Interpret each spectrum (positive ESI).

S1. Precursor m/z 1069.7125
104.1077 ... 100 (C5H14NO+); 487.2811 ... 64; 546.3536 ... 44; 1069.7191 ... 43 (C52H108N2NaO14P2+ precursor); 86.0973 ... 15 (C5H12N+);
146.9823 ... 13 (C2H5NaO4P+); 341.3070 ... 9; 488.2833 ... 9; 547.3570 ... 8; 184.0743 ... 6;
91.9284 ... 3; 91.9342 ... 3
What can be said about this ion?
The ion is C52H108N2NaO14P2+. Estimated probability 0.99. Eluted at 295 s.

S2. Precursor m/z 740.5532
309.2794 ... 100 (C20H37O2+); 59.0613 ... 24; 102.1285 ... 23; 89.0604 ... 16 (C4H9O2+); 133.0862 ... 11 (C6H13O3+);
88.1126 ... 11; 310.2827 ... 10; 740.5532 ... 9 (C38H78NO12+ precursor); 104.1080 ... 8; 91.9335 ... 8;
103.1317 ... 5; 81.0706 ... 4 (C6H9+); 723.5344 ... 4; 91.9283 ... 3
What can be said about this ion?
The ion is C38H78NO12+. Estimated probability 0.98. Eluted at 305 s.

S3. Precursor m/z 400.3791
311.2951 ... 100 (C20H39O2+ (loss of C4H11NO)); 400.3791 ... 48 (C24H50NO3+ precursor); 312.2988 ... 17; 362.3040 ... 11; 71.0864 ... 6 (C5H11+);
57.0707 ... 5 (C4H9+); 91.9297 ... 5; 69.0706 ... 4 (C5H9+); 363.3048 ... 4; 85.1018 ... 4;
59.0612 ... 3; 95.0860 ... 3
Best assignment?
The ion is C24H50NO3+. Estimated probability 0.98. Eluted at 306 s.
Candidates for C24H50NO3 [M]+, with the chance of each: 2-hydroxyethyl-dimethyl-(2-octadecanoyloxyethyl)azanium, CCCCCCCCCCCCCCCCCC(=O)OCC[N+](C)(C)CCO (42%); none of these (58%)

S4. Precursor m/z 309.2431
103.0760 ... 100 (C5H11O2+); 309.2427 ... 76 (C19H33O3+ precursor); 59.0501 ... 33 (C3H7O+); 291.2328 ... 19 (C19H31O2+ (loss of H2O)); 87.0447 ... 14 (C4H7O2+);
131.1070 ... 13 (C7H15O2+); 81.0706 ... 12 (C6H9+); 71.0863 ... 11 (C5H11+); 95.0861 ... 10 (C7H11+); 67.0549 ... 10 (C5H7+);
69.0707 ... 9 (C5H9+); 57.0707 ... 6 (C4H9+); 93.0704 ... 6 (C7H9+); 83.0861 ... 6 (C6H11+)
What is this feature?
Best ion formula, uncertain: C19H33O3+. Estimated probability 0.74. Eluted at 307 s.

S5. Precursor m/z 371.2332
335.2562 ... 100 (C19H36NaO3+ (loss of HCl)); 371.2326 ... 34 (C19H37ClNaO3+ precursor); 336.2593 ... 17; 101.0605 ... 13 (C5H9O2+); 129.0549 ... 12;
111.0446 ... 12; 71.0864 ... 10 (C5H11+); 147.0654 ... 10; 57.0707 ... 7 (C4H9+); 85.1019 ... 6 (C6H13+);
311.2943 ... 5; 321.2390 ... 4; 91.9285 ... 3; 95.0865 ... 3
Identity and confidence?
Ion C19H37ClNaO3+, likely [M+Na]+ of C19H37ClO3; structure open. Estimated probability 0.91. Eluted at 313 s.
Candidates for C19H37ClO3 [M+Na]+, with the chance of each: methyl 9-chloro-10-hydroxyoctadecanoate, CCCCCCCCC(O)C(Cl)CCCCCCCC(=O)OC (11%); methyl 10-chloro-9-hydroxyoctadecanoate, CCCCCCCCC(Cl)C(O)CCCCCCCC(=O)OC (9%); (3-chloro-2-hydroxypropyl) hexadecanoate, CCCCCCCCCCCCCCCC(=O)OCC(O)CCl (8%); methyl 11-chloro-12-hydroxyoctadecanoate, CCCCCCC(O)C(Cl)CCCCCCCCCC(=O)OC (6%); methyl 12-chloro-11-hydroxyoctadecanoate, CCCCCCC(Cl)C(O)CCCCCCCCCC(=O)OC (5%); none of these (61%)

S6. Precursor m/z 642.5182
89.0605 ... 100 (C4H9O2+); 133.0865 ... 41 (C6H13O3+); 71.0864 ... 33 (C5H11+); 642.5147 ... 29 (C33H72NO10+ precursor); 625.4916 ... 29 (C33H69O10+ (loss of NH3));
85.1020 ... 23 (C6H13+); 57.0708 ... 23 (C4H9+); 59.0614 ... 15; 177.1127 ... 13 (C8H17O4+); 73.0655 ... 9 (C4H9O+);
73.0291 ... 9; 83.0862 ... 5 (C6H11+); 88.1126 ... 4; 626.4919 ... 4
Identity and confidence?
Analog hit: Polidocanol | CCCCCCCCCCCCOCCOCCOCCOCCOCCOCCOCCOCCOCCO | [M+NH4]+ | delta +42.0470 | +C3H6. That gives C33H68O10 ([M+NH4]+). Probably C3H6 more (longer chain); the site is not known. The link is tentative. Eluted at 319 s.

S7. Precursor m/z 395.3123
59.0613 ... 100 (C2H7N2+); 353.2672 ... 22 (C16H37N2O6+ (loss of C3H6)); 354.2704 ... 12; 91.9286 ... 3
Best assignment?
The ion is C19H43N2O6+. This ion alone may not settle the call. Estimated probability 0.95. Eluted at 320 s.

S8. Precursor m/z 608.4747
309.2792 ... 100 (C20H37O2+); 59.0613 ... 32; 88.1129 ... 15; 89.0604 ... 11; 310.2826 ... 11;
591.4427 ... 7; 133.0863 ... 5; 608.4728 ... 4 (C32H66NO9+ precursor); 91.9295 ... 4; 69.0707 ... 4;
102.1283 ... 4; 81.0708 ... 4; 83.0859 ... 3; 95.0864 ... 3
Which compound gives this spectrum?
Ion C32H66NO9+, likely [M+NH4]+ of C32H62O9; structure open. Estimated probability 0.99. Eluted at 322 s.
Candidates for C32H62O9 [M+NH4]+, with the chance of each: CCCCCCCCC=CCCCCCCCC(=O)OCCOCCOCCOCCOCCOCCOCCO (in silico) (13%); none of these (87%)

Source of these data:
Species: Homo sapiens
Mass spectrometer: Q-Exactive
Preparation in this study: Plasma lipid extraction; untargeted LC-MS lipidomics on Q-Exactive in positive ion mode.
Material: plasma
Method: positive mode LC-MS, Q-Exactive
Clinical group: early-stage lung cancer
Project: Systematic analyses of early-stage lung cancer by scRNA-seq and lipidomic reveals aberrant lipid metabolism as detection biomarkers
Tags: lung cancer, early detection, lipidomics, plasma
